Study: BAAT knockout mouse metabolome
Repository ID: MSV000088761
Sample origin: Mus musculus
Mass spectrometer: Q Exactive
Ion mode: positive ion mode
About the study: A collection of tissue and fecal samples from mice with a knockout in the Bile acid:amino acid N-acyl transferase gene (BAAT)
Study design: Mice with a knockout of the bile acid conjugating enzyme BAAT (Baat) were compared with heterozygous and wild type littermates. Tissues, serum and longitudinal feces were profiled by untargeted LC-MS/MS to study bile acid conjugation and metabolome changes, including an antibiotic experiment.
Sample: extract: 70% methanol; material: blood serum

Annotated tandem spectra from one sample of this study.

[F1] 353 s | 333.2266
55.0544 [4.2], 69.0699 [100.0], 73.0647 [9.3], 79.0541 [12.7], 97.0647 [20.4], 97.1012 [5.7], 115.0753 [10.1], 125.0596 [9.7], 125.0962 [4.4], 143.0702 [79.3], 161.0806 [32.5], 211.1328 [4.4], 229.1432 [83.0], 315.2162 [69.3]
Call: Ion C17H33O6+, likely [M+H]+ of C17H32O6; structure open.
Candidates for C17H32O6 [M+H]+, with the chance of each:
  CC(C)(CO)COC(=O)CCCCCC(=O)OCC(C)(C)CO (in silico) (0.13)
  O=C(CCCCCC(=O)OCCCCCO)OCCCCCO (in silico) (0.03)
  something else (0.84)
Peaks:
  m/z 55.0544 C4H7+
  m/z 69.0699 C5H9+
  m/z 73.0647 C4H9O+
  m/z 79.0541 C6H7+
  m/z 97.0647 C6H9O+
  m/z 97.1012 C7H13+
  m/z 115.0753 C6H11O2+
  m/z 125.0596 C7H9O2+
  m/z 125.0962 C8H13O+
  m/z 143.0702 C7H11O3+
  m/z 161.0806 C7H13O4+
  m/z 229.1432 C12H21O4+
  m/z 315.2162 C17H31O5+ (loss of H2O)

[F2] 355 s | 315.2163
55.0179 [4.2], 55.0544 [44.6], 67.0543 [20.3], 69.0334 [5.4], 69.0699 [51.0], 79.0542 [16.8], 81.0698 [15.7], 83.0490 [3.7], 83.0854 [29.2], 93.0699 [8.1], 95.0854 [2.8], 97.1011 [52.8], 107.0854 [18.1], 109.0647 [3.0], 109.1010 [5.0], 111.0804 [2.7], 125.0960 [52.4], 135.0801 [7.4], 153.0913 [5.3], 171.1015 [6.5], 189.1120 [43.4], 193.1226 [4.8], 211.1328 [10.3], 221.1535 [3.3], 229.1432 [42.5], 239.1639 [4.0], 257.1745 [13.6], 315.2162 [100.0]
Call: Ion formula probably C17H31O5+. Co-elutes with F1, which gives this ion as a fragment: possibly formed in the source.
Peaks:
  m/z 55.0179 C3H3O+
  m/z 55.0544 C4H7+
  m/z 67.0543 C5H7+
  m/z 69.0334 C4H5O+
  m/z 69.0699 C5H9+
  m/z 79.0542 C6H7+
  m/z 81.0698 C6H9+
  m/z 83.0490 C5H7O+
  m/z 83.0854 C6H11+
  m/z 93.0699 C7H9+
  m/z 95.0854 C7H11+
  m/z 97.1011 C7H13+
  m/z 107.0854 C8H11+
  m/z 109.0647 C7H9O+
  m/z 109.1010 C8H13+
  m/z 111.0804 C7H11O+
  m/z 125.0960 C8H13O+
  m/z 135.0801 C9H11O+
  m/z 153.0913 C9H13O2+
  m/z 171.1015 C9H15O3+
  m/z 189.1120 C9H17O4+
  m/z 211.1328 C12H19O3+
  m/z 221.1535 C14H21O2+ (loss of C3H10O3)
  m/z 229.1432 C12H21O4+ (loss of C5H10O)
  m/z 239.1639 C14H23O3+ (loss of C3H8O2)
  m/z 257.1745 C14H25O4+ (loss of C3H6O)
  m/z 315.2162 precursor

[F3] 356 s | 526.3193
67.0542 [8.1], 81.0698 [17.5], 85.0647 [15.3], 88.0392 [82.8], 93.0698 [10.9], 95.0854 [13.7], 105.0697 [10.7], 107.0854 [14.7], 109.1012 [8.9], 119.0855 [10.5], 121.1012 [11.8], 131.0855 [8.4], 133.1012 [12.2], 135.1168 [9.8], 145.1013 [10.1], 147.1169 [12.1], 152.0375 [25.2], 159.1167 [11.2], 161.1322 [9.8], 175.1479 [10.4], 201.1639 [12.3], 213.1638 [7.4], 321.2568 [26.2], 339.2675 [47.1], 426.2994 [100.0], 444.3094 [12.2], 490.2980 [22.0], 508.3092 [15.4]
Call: Ion C28H48NO6S+, likely [M+H]+ of C28H47NO6S; structure open.
Peaks:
  m/z 67.0542 C5H7+
  m/z 81.0698 C6H9+
  m/z 85.0647 C5H9O+
  m/z 88.0392 C3H6NO2+
  m/z 93.0698 C7H9+
  m/z 95.0854 C7H11+
  m/z 105.0697 C8H9+
  m/z 107.0854 C8H11+
  m/z 109.1012 C8H13+
  m/z 119.0855 C9H11+
  m/z 121.1012 C9H13+
  m/z 131.0855 C10H11+
  m/z 133.1012 C10H13+
  m/z 135.1168 C10H15+
  m/z 145.1013 C11H13+
  m/z 147.1169 C11H15+
  m/z 152.0375 C4H10NO3S+
  m/z 159.1167 C12H15+
  m/z 161.1322 C12H17+
  m/z 175.1479 C13H19+
  m/z 201.1639 C15H21+
  m/z 213.1638 C16H21+
  m/z 339.2675 C24H35O+
  m/z 426.2994 C27H40NO3+
  m/z 444.3094 C27H42NO4+ (loss of CH6O2S)
  m/z 490.2980 C28H44NO4S+ (loss of 2 H2O)
  m/z 508.3092 C28H46NO5S+ (loss of H2O)

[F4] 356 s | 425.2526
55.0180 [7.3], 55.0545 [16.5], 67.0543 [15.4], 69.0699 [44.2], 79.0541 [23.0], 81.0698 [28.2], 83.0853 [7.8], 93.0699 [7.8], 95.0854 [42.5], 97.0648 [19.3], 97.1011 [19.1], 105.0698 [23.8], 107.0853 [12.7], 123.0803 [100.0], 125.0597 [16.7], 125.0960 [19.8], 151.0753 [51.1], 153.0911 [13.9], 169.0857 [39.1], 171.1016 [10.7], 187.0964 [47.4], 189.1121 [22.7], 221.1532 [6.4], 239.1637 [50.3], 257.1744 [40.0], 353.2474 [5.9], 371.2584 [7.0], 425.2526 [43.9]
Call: Ion formula probably C23H37O7+.
Peaks:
  m/z 55.0180 C3H3O+
  m/z 55.0545 C4H7+
  m/z 67.0543 C5H7+
  m/z 69.0699 C5H9+
  m/z 79.0541 C6H7+
  m/z 81.0698 C6H9+
  m/z 83.0853 C6H11+
  m/z 93.0699 C7H9+
  m/z 95.0854 C7H11+
  m/z 97.0648 C6H9O+
  m/z 97.1011 C7H13+
  m/z 105.0698 C8H9+
  m/z 107.0853 C8H11+
  m/z 123.0803 C8H11O+
  m/z 125.0597 C7H9O2+
  m/z 125.0960 C8H13O+
  m/z 151.0753 C9H11O2+
  m/z 153.0911 C9H13O2+
  m/z 169.0857 C9H13O3+
  m/z 171.1016 C9H15O3+
  m/z 187.0964 C9H15O4+
  m/z 189.1121 C9H17O4+
  m/z 221.1532 C14H21O2+
  m/z 239.1637 C14H23O3+
  m/z 257.1744 C14H25O4+
  m/z 425.2526 precursor

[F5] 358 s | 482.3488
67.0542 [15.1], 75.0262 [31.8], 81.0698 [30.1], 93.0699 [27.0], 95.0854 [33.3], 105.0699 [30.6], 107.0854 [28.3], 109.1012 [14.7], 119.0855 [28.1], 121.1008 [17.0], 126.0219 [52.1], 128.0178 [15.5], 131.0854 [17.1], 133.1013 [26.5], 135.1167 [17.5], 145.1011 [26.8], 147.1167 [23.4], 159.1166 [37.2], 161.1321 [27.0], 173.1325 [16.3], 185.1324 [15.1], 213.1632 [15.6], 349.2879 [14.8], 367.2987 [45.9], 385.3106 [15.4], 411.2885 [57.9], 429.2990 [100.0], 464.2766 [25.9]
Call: Ion C27H48NO6+, likely [M+NH4]+ of C27H44O6; structure open.
Peaks:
  m/z 67.0542 C5H7+
  m/z 81.0698 C6H9+
  m/z 93.0699 C7H9+
  m/z 95.0854 C7H11+
  m/z 105.0699 C8H9+
  m/z 107.0854 C8H11+
  m/z 109.1012 C8H13+
  m/z 119.0855 C9H11+
  m/z 121.1008 C9H13+
  m/z 131.0854 C10H11+
  m/z 133.1013 C10H13+
  m/z 135.1167 C10H15+
  m/z 145.1011 C11H13+
  m/z 147.1167 C11H15+
  m/z 159.1166 C12H15+
  m/z 161.1321 C12H17+
  m/z 173.1325 C13H17+
  m/z 185.1324 C14H17+
  m/z 213.1632 C16H21+
  m/z 349.2879 C26H37+
  m/z 367.2987 C26H39O+
  m/z 385.3106 C26H41O2+ (loss of CH7NO4)
  m/z 411.2885 C27H39O3+ (loss of H9NO3)
  m/z 429.2990 C27H41O4+ (loss of 2 H2O + NH3)

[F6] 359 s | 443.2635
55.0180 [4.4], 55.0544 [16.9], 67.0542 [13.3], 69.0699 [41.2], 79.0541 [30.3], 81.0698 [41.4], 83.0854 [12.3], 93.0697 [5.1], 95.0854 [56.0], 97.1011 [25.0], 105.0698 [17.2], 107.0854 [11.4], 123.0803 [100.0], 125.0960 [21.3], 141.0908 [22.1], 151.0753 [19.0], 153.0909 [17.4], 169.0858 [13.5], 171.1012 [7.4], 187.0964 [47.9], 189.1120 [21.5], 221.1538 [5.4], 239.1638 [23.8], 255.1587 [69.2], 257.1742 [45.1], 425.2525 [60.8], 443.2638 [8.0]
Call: Ion formula C23H39O8+; adduct and structure open.
Peaks:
  m/z 55.0180 C3H3O+
  m/z 55.0544 C4H7+
  m/z 67.0542 C5H7+
  m/z 69.0699 C5H9+
  m/z 79.0541 C6H7+
  m/z 81.0698 C6H9+
  m/z 83.0854 C6H11+
  m/z 93.0697 C7H9+
  m/z 95.0854 C7H11+
  m/z 97.1011 C7H13+
  m/z 105.0698 C8H9+
  m/z 107.0854 C8H11+
  m/z 123.0803 C8H11O+
  m/z 125.0960 C8H13O+
  m/z 141.0908 C8H13O2+
  m/z 151.0753 C9H11O2+
  m/z 153.0909 C9H13O2+
  m/z 169.0858 C9H13O3+
  m/z 171.1012 C9H15O3+
  m/z 187.0964 C9H15O4+
  m/z 189.1120 C9H17O4+
  m/z 221.1538 C14H21O2+
  m/z 239.1638 C14H23O3+
  m/z 255.1587 C14H23O4+
  m/z 257.1742 C14H25O4+
  m/z 425.2525 C23H37O7+ (loss of H2O)
  m/z 443.2638 precursor

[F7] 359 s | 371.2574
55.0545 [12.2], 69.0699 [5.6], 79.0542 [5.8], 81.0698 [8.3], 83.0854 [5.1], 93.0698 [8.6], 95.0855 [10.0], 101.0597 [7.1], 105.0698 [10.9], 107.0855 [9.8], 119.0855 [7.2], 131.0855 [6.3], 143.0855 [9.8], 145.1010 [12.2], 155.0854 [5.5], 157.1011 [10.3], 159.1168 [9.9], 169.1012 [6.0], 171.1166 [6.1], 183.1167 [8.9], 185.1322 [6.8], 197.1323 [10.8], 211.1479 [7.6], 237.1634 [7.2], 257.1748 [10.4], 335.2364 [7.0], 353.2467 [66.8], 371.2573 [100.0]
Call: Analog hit: Muricholic acid | CC(CCC(=O)O)C1CCC2C3C(O)C(O)C4CC(O)CCC4(C)C3CCC12C | [M+H-2H2O]+ | delta -2.0157 | -H2. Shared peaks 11, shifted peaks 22. Ion formula C24H35O3+. The scaffold is a hypothesis.
Peaks:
  m/z 55.0545 C4H7+
  m/z 79.0542 C6H7+
  m/z 81.0698 C6H9+
  m/z 83.0854 C6H11+
  m/z 93.0698 C7H9+
  m/z 95.0855 C7H11+
  m/z 101.0597 C5H9O2+
  m/z 105.0698 C8H9+
  m/z 107.0855 C8H11+
  m/z 119.0855 C9H11+
  m/z 131.0855 C10H11+
  m/z 143.0855 C11H11+
  m/z 145.1010 C11H13+
  m/z 155.0854 C12H11+
  m/z 157.1011 C12H13+
  m/z 159.1168 C12H15+
  m/z 171.1166 C13H15+
  m/z 183.1167 C14H15+
  m/z 185.1322 C14H17+
  m/z 197.1323 C15H17+
  m/z 211.1479 C16H19+
  m/z 335.2364 C24H31O+ (loss of 2 H2O)
  m/z 353.2467 C24H33O2+ (loss of H2O)
  m/z 371.2573 precursor

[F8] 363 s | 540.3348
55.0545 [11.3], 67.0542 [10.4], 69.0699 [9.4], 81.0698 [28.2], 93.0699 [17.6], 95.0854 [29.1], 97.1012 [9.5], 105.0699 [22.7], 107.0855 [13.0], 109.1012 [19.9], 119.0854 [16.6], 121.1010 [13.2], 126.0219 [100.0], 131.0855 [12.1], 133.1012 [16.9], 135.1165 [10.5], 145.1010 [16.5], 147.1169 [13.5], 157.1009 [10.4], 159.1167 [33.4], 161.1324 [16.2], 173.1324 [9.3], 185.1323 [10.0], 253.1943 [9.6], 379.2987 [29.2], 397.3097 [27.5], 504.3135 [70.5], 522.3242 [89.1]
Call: Level 3: related to the [M+H-H2O]+ ion of taurohyocholic acid, CC(CCC(=O)NCCS(=O)(=O)O)C1CCC2C3C(O)C(O)C4CC(O)CCC4(C)C3CCC12C, with +C3H6 (+42.0470 Da). 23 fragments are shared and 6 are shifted. Ion formula C29H50NO6S+. The formula is firmer than the structure.
Peaks:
  m/z 55.0545 C4H7+
  m/z 81.0698 C6H9+
  m/z 95.0854 C7H11+
  m/z 97.1012 C7H13+
  m/z 105.0699 C8H9+
  m/z 109.1012 C8H13+
  m/z 119.0854 C9H11+
  m/z 121.1010 C9H13+
  m/z 126.0219 C2H8NO3S+
  m/z 131.0855 C10H11+
  m/z 133.1012 C10H13+
  m/z 135.1165 C10H15+
  m/z 145.1010 C11H13+
  m/z 147.1169 C11H15+
  m/z 159.1167 C12H15+
  m/z 161.1324 C12H17+
  m/z 173.1324 C13H17+
  m/z 185.1323 C14H17+
  m/z 253.1943 C19H25+
  m/z 379.2987 C27H39O+
  m/z 397.3097 C27H41O2+
  m/z 504.3135 C29H46NO4S+ (loss of 2 H2O)
  m/z 522.3242 C29H48NO5S+ (loss of H2O)

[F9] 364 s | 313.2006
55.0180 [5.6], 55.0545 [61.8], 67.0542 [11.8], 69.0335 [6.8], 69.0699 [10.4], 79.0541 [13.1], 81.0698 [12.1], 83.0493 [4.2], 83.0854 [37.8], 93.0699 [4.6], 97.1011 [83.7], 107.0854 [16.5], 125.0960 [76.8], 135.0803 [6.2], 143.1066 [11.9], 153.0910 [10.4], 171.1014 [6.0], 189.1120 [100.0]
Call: Ion formula probably C17H29O5+.
Peaks:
  m/z 55.0180 C3H3O+
  m/z 55.0545 C4H7+
  m/z 67.0542 C5H7+
  m/z 69.0335 C4H5O+
  m/z 69.0699 C5H9+
  m/z 79.0541 C6H7+
  m/z 81.0698 C6H9+
  m/z 83.0493 C5H7O+
  m/z 83.0854 C6H11+
  m/z 93.0699 C7H9+
  m/z 97.1011 C7H13+
  m/z 107.0854 C8H11+
  m/z 125.0960 C8H13O+
  m/z 135.0803 C9H11O+
  m/z 143.1066 C8H15O2+
  m/z 153.0910 C9H13O2+
  m/z 171.1014 C9H15O3+
  m/z 189.1120 C9H17O4+

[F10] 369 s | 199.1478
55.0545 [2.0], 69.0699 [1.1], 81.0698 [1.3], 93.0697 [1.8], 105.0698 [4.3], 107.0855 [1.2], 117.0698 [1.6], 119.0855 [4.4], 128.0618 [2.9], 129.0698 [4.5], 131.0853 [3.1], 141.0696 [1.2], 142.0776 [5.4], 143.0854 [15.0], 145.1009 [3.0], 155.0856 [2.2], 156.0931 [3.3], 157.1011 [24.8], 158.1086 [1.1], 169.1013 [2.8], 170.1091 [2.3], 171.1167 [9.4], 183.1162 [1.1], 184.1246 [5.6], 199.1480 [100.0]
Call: Ion formula C15H19+; adduct and structure open.
Peaks:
  m/z 55.0545 C4H7+
  m/z 69.0699 C5H9+
  m/z 81.0698 C6H9+
  m/z 93.0697 C7H9+
  m/z 105.0698 C8H9+ (loss of C7H10)
  m/z 107.0855 C8H11+ (loss of C7H8)
  m/z 117.0698 C9H9+ (loss of C6H10)
  m/z 119.0855 C9H11+ (loss of C6H8)
  m/z 128.0618 C10H8+•
  m/z 129.0698 C10H9+ (loss of C5H10)
  m/z 131.0853 C10H11+ (loss of C5H8)
  m/z 141.0696 C11H9+ (loss of C4H10)
  m/z 142.0776 C11H10+•
  m/z 143.0854 C11H11+ (loss of C4H8)
  m/z 145.1009 C11H13+ (loss of C4H6)
  m/z 155.0856 C12H11+ (loss of C3H8)
  m/z 156.0931 C12H12+•
  m/z 157.1011 C12H13+ (loss of C3H6)
  m/z 169.1013 C13H13+ (loss of C2H6)
  m/z 171.1167 C13H15+ (loss of C2H4)
  m/z 183.1162 C14H15+ (loss of CH4)
  m/z 184.1246 C14H16+•
  m/z 199.1480 precursor

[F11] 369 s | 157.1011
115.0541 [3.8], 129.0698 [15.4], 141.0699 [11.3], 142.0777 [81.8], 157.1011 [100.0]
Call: Ion formula C12H13+; adduct and structure open.
Peaks:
  m/z 115.0541 C9H7+ (loss of C3H6)
  m/z 129.0698 C10H9+ (loss of C2H4)
  m/z 141.0699 C11H9+ (loss of CH4)
  m/z 142.0777 C11H10+•
  m/z 157.1011 precursor

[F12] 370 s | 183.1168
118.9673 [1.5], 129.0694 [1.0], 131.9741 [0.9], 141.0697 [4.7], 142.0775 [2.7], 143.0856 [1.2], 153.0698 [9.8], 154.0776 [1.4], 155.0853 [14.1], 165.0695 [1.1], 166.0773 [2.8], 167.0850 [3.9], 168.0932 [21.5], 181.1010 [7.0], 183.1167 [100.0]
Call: Ion formula C14H15+; adduct and structure open.
Peaks:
  m/z 129.0694 C10H9+ (loss of C4H6)
  m/z 141.0697 C11H9+ (loss of C3H6)
  m/z 142.0775 C11H10+•
  m/z 143.0856 C11H11+ (loss of C3H4)
  m/z 153.0698 C12H9+ (loss of C2H6)
  m/z 155.0853 C12H11+ (loss of C2H4)
  m/z 167.0850 C13H11+ (loss of CH4)
  m/z 168.0932 C13H12+•
  m/z 183.1167 precursor

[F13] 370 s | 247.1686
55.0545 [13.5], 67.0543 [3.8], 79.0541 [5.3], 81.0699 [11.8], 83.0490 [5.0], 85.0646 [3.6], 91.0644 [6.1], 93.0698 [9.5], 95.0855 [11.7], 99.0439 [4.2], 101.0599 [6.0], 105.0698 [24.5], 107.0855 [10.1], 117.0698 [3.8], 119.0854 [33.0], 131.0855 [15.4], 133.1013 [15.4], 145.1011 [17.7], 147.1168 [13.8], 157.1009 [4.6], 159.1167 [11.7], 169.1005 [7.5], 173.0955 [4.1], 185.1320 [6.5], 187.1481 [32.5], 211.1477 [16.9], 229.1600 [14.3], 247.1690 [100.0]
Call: Ion formula C16H23O2+; adduct and structure open.
Peaks:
  m/z 55.0545 C4H7+
  m/z 67.0543 C5H7+
  m/z 79.0541 C6H7+
  m/z 81.0699 C6H9+
  m/z 83.0490 C5H7O+
  m/z 85.0646 C5H9O+
  m/z 93.0698 C7H9+
  m/z 95.0855 C7H11+
  m/z 99.0439 C5H7O2+
  m/z 101.0599 C5H9O2+
  m/z 105.0698 C8H9+
  m/z 107.0855 C8H11+
  m/z 117.0698 C9H9+
  m/z 119.0854 C9H11+
  m/z 131.0855 C10H11+
  m/z 133.1013 C10H13+
  m/z 145.1011 C11H13+
  m/z 147.1168 C11H15+
  m/z 157.1009 C12H13+ (loss of C4H10O2)
  m/z 159.1167 C12H15+ (loss of C4H8O2)
  m/z 169.1005 C13H13+ (loss of C3H10O2)
  m/z 173.0955 C12H13O+ (loss of C4H10O)
  m/z 185.1320 C14H17+ (loss of C2H6O2)
  m/z 187.1481 C14H19+ (loss of C2H4O2)
  m/z 211.1477 C16H19+ (loss of 2 H2O)
  m/z 247.1690 precursor

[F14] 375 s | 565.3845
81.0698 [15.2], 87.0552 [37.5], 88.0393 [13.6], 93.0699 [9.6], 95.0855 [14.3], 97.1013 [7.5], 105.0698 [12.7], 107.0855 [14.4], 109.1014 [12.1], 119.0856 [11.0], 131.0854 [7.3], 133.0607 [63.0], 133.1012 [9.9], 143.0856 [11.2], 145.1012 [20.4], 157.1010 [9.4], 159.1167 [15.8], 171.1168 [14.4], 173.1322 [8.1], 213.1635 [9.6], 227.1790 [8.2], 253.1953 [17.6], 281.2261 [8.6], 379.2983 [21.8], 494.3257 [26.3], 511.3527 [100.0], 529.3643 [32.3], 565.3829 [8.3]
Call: Ion C31H53N2O7+, likely [M+H]+ of C31H52N2O7; structure open.
Peaks:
  m/z 81.0698 C6H9+
  m/z 87.0552 C3H7N2O+
  m/z 88.0393 C3H6NO2+
  m/z 93.0699 C7H9+
  m/z 95.0855 C7H11+
  m/z 97.1013 C7H13+
  m/z 105.0698 C8H9+
  m/z 107.0855 C8H11+
  m/z 109.1014 C8H13+
  m/z 119.0856 C9H11+
  m/z 131.0854 C10H11+
  m/z 133.0607 C4H9N2O3+
  m/z 133.1012 C10H13+
  m/z 143.0856 C11H11+
  m/z 145.1012 C11H13+
  m/z 157.1010 C12H13+
  m/z 159.1167 C12H15+
  m/z 171.1168 C13H15+
  m/z 173.1322 C13H17+
  m/z 213.1635 C16H21+
  m/z 227.1790 C17H23+
  m/z 253.1953 C19H25+
  m/z 281.2261 C21H29+
  m/z 494.3257 C31H44NO4+ (loss of H9NO3)
  m/z 511.3527 C31H47N2O4+ (loss of 3 H2O)
  m/z 529.3643 C31H49N2O5+ (loss of 2 H2O)
  m/z 565.3829 precursor

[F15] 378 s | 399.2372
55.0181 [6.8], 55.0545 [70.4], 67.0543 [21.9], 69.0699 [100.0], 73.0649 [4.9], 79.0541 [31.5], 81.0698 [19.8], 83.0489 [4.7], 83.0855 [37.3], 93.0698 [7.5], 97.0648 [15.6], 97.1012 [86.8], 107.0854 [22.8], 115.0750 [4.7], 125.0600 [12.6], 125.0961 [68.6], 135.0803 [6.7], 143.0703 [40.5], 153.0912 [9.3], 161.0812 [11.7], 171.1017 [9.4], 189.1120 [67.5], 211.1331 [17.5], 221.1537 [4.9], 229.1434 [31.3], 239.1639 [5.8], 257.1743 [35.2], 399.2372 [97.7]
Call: Ion formula C21H35O7+; adduct and structure open. This ion alone may not settle the call.
Peaks:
  m/z 55.0181 C3H3O+
  m/z 55.0545 C4H7+
  m/z 67.0543 C5H7+
  m/z 69.0699 C5H9+
  m/z 73.0649 C4H9O+
  m/z 79.0541 C6H7+
  m/z 81.0698 C6H9+
  m/z 83.0489 C5H7O+
  m/z 83.0855 C6H11+
  m/z 93.0698 C7H9+
  m/z 97.0648 C6H9O+
  m/z 97.1012 C7H13+
  m/z 107.0854 C8H11+
  m/z 115.0750 C6H11O2+
  m/z 125.0600 C7H9O2+
  m/z 125.0961 C8H13O+
  m/z 135.0803 C9H11O+
  m/z 143.0703 C7H11O3+
  m/z 153.0912 C9H13O2+
  m/z 161.0812 C7H13O4+
  m/z 171.1017 C9H15O3+
  m/z 189.1120 C9H17O4+
  m/z 211.1331 C12H19O3+
  m/z 221.1537 C14H21O2+
  m/z 229.1434 C12H21O4+
  m/z 239.1639 C14H23O3+
  m/z 257.1743 C14H25O4+
  m/z 399.2372 precursor

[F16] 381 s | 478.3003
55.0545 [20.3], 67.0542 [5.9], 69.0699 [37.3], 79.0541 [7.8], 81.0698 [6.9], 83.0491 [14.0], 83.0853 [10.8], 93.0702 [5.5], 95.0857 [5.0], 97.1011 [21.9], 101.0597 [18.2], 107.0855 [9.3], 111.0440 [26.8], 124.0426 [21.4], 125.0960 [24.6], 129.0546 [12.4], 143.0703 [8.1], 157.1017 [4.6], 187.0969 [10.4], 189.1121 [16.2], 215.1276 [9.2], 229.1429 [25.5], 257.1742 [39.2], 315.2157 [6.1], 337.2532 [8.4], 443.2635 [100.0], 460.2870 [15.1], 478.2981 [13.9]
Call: Ion formula C23H44NO9+; adduct and structure open.
Peaks:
  m/z 55.0545 C4H7+
  m/z 67.0542 C5H7+
  m/z 69.0699 C5H9+
  m/z 79.0541 C6H7+
  m/z 81.0698 C6H9+
  m/z 83.0491 C5H7O+
  m/z 83.0853 C6H11+
  m/z 93.0702 C7H9+
  m/z 95.0857 C7H11+
  m/z 97.1011 C7H13+
  m/z 101.0597 C5H9O2+
  m/z 107.0855 C8H11+
  m/z 111.0440 C6H7O2+
  m/z 125.0960 C8H13O+
  m/z 129.0546 C6H9O3+
  m/z 143.0703 C7H11O3+
  m/z 157.1017 C12H13+
  m/z 187.0969 C9H15O4+
  m/z 189.1121 C9H17O4+
  m/z 215.1276 C11H19O4+
  m/z 229.1429 C12H21O4+
  m/z 257.1742 C14H25O4+
  m/z 315.2157 C17H31O5+
  m/z 443.2635 C23H39O8+ (loss of H2O + NH3)
  m/z 478.2981 precursor

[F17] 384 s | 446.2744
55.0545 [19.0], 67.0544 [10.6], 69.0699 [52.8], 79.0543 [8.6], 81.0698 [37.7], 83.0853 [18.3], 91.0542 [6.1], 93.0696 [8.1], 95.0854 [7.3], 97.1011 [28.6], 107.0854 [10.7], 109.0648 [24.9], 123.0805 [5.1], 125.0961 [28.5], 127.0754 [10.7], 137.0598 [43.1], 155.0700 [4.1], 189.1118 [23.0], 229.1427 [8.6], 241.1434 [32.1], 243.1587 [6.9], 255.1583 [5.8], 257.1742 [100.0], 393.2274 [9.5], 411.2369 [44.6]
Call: Ion C22H40NO8+, likely [M+NH4]+ of C22H36O8; structure open.
Peaks:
  m/z 55.0545 C4H7+
  m/z 67.0544 C5H7+
  m/z 69.0699 C5H9+
  m/z 79.0543 C6H7+
  m/z 81.0698 C6H9+
  m/z 83.0853 C6H11+
  m/z 91.0542 C7H7+
  m/z 93.0696 C7H9+
  m/z 95.0854 C7H11+
  m/z 97.1011 C7H13+
  m/z 107.0854 C8H11+
  m/z 109.0648 C7H9O+
  m/z 123.0805 C8H11O+
  m/z 125.0961 C8H13O+
  m/z 127.0754 C7H11O2+
  m/z 137.0598 C8H9O2+
  m/z 155.0700 C8H11O3+
  m/z 189.1118 C9H17O4+
  m/z 229.1427 C12H21O4+
  m/z 241.1434 C13H21O4+
  m/z 243.1587 C13H23O4+
  m/z 255.1583 C14H23O4+
  m/z 257.1742 C14H25O4+
  m/z 393.2274 C22H33O6+ (loss of 2 H2O + NH3)
  m/z 411.2369 C22H35O7+ (loss of H2O + NH3)

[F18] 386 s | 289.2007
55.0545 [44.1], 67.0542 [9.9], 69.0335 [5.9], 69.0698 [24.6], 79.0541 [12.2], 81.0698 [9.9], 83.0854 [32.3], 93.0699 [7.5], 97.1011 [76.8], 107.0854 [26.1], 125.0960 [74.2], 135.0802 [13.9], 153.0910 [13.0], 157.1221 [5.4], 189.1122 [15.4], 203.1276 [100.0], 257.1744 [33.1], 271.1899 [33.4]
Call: Ion C15H29O5+, likely [M+H]+ of C15H28O5; structure open.
Candidates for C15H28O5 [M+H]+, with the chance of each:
  COC(=O)CCCCCCCC(=O)OCC(C)(C)CO (in silico) (0.11)
  something else (0.89)
Peaks:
  m/z 55.0545 C4H7+
  m/z 67.0542 C5H7+
  m/z 69.0335 C4H5O+
  m/z 69.0698 C5H9+
  m/z 79.0541 C6H7+
  m/z 81.0698 C6H9+
  m/z 83.0854 C6H11+
  m/z 93.0699 C7H9+
  m/z 97.1011 C7H13+
  m/z 107.0854 C8H11+
  m/z 125.0960 C8H13O+
  m/z 135.0802 C9H11O+
  m/z 153.0910 C9H13O2+
  m/z 157.1221 C9H17O2+
  m/z 189.1122 C9H17O4+
  m/z 203.1276 C10H19O4+ (loss of C5H10O)
  m/z 257.1744 C14H25O4+ (loss of CH4O)
  m/z 271.1899 C15H27O4+ (loss of H2O)

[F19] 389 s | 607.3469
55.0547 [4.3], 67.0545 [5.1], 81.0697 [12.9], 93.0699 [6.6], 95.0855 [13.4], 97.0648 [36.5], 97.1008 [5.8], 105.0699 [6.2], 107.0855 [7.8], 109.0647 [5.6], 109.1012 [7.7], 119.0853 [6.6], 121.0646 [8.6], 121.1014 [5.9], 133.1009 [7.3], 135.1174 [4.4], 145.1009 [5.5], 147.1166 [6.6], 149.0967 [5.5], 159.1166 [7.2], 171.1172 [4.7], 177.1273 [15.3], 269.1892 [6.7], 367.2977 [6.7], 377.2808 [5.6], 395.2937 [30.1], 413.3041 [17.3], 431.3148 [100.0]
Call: Ion C33H51O10+, likely [M+H]+ of C33H50O10; structure open. Likely class: Steroids and steroid derivatives.
Peaks:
  m/z 55.0547 C4H7+
  m/z 67.0545 C5H7+
  m/z 81.0697 C6H9+
  m/z 93.0699 C7H9+
  m/z 95.0855 C7H11+
  m/z 97.0648 C6H9O+
  m/z 97.1008 C7H13+
  m/z 105.0699 C8H9+
  m/z 107.0855 C8H11+
  m/z 109.0647 C7H9O+
  m/z 109.1012 C8H13+
  m/z 119.0853 C9H11+
  m/z 121.0646 C8H9O+
  m/z 121.1014 C9H13+
  m/z 133.1009 C10H13+
  m/z 135.1174 C10H15+
  m/z 145.1009 C11H13+
  m/z 147.1166 C11H15+
  m/z 149.0967 C10H13O+
  m/z 159.1166 C12H15+
  m/z 171.1172 C13H15+
  m/z 177.1273 C12H17O+
  m/z 269.1892 C19H25O+
  m/z 367.2977 C26H39O+
  m/z 395.2937 C27H39O2+
  m/z 413.3041 C27H41O3+
  m/z 431.3148 C27H43O4+

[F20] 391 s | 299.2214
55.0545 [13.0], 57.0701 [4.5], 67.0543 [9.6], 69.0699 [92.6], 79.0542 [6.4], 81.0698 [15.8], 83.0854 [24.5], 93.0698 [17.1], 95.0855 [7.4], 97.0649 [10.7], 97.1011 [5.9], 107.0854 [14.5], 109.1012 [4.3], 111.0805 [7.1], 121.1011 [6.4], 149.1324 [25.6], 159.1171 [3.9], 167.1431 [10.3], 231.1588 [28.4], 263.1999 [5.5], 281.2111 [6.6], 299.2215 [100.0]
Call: Level 3: related to the [M+H]+ ion of Dodecanedioic acid, O=C(O)CCCCCCCCCCC(=O)O, with +C5H8 (+68.0626 Da). 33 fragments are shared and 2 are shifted. Formula C17H30O4, [M+H]+. Treat the relationship as a lead only.
Peaks:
  m/z 55.0545 C4H7+
  m/z 57.0701 C4H9+
  m/z 67.0543 C5H7+
  m/z 69.0699 C5H9+
  m/z 79.0542 C6H7+
  m/z 81.0698 C6H9+
  m/z 83.0854 C6H11+
  m/z 93.0698 C7H9+
  m/z 95.0855 C7H11+
  m/z 97.0649 C6H9O+
  m/z 97.1011 C7H13+
  m/z 107.0854 C8H11+
  m/z 109.1012 C8H13+
  m/z 111.0805 C7H11O+
  m/z 121.1011 C9H13+
  m/z 149.1324 C11H17+
  m/z 159.1171 C12H15+
  m/z 167.1431 C11H19O+
  m/z 231.1588 C12H23O4+ (loss of C5H8)
  m/z 263.1999 C17H27O2+ (loss of 2 H2O)
  m/z 281.2111 C17H29O3+ (loss of H2O)
  m/z 299.2215 precursor

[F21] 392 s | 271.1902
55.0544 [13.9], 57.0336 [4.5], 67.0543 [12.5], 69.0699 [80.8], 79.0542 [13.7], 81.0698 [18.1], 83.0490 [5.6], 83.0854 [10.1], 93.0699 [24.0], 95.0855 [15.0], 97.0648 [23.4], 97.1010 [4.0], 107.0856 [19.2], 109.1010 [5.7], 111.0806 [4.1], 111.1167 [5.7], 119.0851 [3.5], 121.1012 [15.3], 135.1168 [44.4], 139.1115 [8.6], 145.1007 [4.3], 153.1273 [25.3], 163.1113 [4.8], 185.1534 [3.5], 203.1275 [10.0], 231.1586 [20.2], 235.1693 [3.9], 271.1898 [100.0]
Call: Level 3: related to FA 14:1, with +CO2 (+43.9898 Da). 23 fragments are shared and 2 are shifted. Formula C15H26O4, [M+H]+. The link is tentative.
Peaks:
  m/z 55.0544 C4H7+
  m/z 57.0336 C3H5O+
  m/z 67.0543 C5H7+
  m/z 69.0699 C5H9+
  m/z 79.0542 C6H7+
  m/z 81.0698 C6H9+
  m/z 83.0490 C5H7O+
  m/z 83.0854 C6H11+
  m/z 93.0699 C7H9+
  m/z 95.0855 C7H11+
  m/z 97.0648 C6H9O+
  m/z 97.1010 C7H13+
  m/z 107.0856 C8H11+
  m/z 109.1010 C8H13+
  m/z 111.0806 C7H11O+
  m/z 111.1167 C8H15+
  m/z 121.1012 C9H13+
  m/z 135.1168 C10H15+
  m/z 139.1115 C9H15O+
  m/z 153.1273 C10H17O+
  m/z 235.1693 C15H23O2+ (loss of 2 H2O)
  m/z 271.1898 precursor

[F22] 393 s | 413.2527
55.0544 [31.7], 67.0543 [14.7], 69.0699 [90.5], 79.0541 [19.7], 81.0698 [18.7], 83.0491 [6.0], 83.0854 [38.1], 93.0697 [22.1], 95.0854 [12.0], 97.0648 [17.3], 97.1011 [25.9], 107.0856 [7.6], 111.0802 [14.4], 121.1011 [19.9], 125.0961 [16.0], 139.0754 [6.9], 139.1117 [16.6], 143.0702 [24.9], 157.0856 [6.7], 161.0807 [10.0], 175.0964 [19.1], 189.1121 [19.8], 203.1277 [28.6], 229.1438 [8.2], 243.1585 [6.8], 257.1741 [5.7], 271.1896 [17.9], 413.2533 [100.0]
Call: Formula only (level 4): ion C22H37O7+; adduct uncertain.
Peaks:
  m/z 55.0544 C4H7+
  m/z 67.0543 C5H7+
  m/z 69.0699 C5H9+
  m/z 79.0541 C6H7+
  m/z 81.0698 C6H9+
  m/z 83.0491 C5H7O+
  m/z 83.0854 C6H11+
  m/z 93.0697 C7H9+
  m/z 95.0854 C7H11+
  m/z 97.0648 C6H9O+
  m/z 97.1011 C7H13+
  m/z 107.0856 C8H11+
  m/z 111.0802 C7H11O+
  m/z 121.1011 C9H13+
  m/z 125.0961 C8H13O+
  m/z 139.0754 C8H11O2+
  m/z 139.1117 C9H15O+
  m/z 143.0702 C7H11O3+
  m/z 157.0856 C8H13O3+
  m/z 161.0807 C7H13O4+
  m/z 175.0964 C8H15O4+
  m/z 189.1121 C9H17O4+
  m/z 203.1277 C10H19O4+
  m/z 229.1438 C12H21O4+
  m/z 243.1585 C13H23O4+
  m/z 257.1741 C14H25O4+
  m/z 271.1896 C15H27O4+
  m/z 413.2533 precursor
